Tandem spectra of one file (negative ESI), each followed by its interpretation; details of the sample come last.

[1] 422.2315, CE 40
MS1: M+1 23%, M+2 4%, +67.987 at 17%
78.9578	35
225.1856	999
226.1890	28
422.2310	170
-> lysophosphatidylethanolamine; LPE 14:1; C19H38NO7P; [M-H]-. Retention 461 s.
Peak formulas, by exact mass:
422.2310 C19H37NO7P- (precursor)
225.1856 C14H25O2-

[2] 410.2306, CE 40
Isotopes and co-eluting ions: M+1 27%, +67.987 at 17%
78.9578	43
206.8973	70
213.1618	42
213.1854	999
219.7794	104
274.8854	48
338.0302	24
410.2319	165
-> lysophosphatidylethanolamine; LPE 13:0; C18H38NO7P; [M-H]-. Retention 467 s.
Peak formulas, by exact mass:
410.2319 C18H37NO7P- (precursor)
213.1854 C13H25O2-
78.9578 O3P-

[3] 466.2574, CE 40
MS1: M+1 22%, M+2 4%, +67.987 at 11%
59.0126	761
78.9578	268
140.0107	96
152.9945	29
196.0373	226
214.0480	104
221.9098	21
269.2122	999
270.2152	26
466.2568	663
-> Composition C21H41NO8P-; not identified further. Likely class: Glycerophospholipids. Retention 473 s.
Peak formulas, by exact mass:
466.2568 C21H41NO8P- (precursor)
269.2122 C16H29O3-
214.0480 C5H13NO6P-
196.0373 C5H11NO5P-
140.0107 C2H7NO4P-
78.9578 O3P-
59.0126 C2H3O2-

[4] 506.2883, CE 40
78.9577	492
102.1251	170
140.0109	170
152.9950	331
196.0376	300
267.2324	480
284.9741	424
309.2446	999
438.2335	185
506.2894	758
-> Composition C24H45NO8P-; not identified further. Likely class: Glycerophospholipids. Retention 458 s.
Peak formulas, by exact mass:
506.2894 C24H45NO8P- (precursor)
267.2324 C17H31O2-
196.0376 C5H11NO5P-
152.9950 C3H6O5P-
140.0109 C2H7NO4P-
78.9577 O3P-

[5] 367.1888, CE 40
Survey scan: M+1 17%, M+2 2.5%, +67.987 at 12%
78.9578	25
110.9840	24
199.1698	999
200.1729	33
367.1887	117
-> C16H32O7P-; most likely C16H33O7P as [M-H]-. No structure assigned. Retention 471 s.
Chance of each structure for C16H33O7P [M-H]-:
CCCCCCCCCCCC(=O)OCC(O)COP(=O)(O)OC (in silico) (14%)
(2-methoxy-3-phosphonooxypropyl) dodecanoate, CCCCCCCCCCCC(=O)OCC(COP(=O)(O)O)OC (8%)
CCCCCCCCCCCC(=O)OC(CO)COP(=O)(O)OC (in silico) (5%)
something else (73%)
Peak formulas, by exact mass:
367.1887 C16H32O7P- (precursor)
199.1698 C12H23O2-

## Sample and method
Species: Edwardsiella tarda
Instrument: Agilent 6470A
Strain: ATCC 15947
Medium: M9 minimal medium
Time: 5 h
Material: Bacterial cells
Treatment: control (no arginine)
Sample: sample source: Wild-type
Title: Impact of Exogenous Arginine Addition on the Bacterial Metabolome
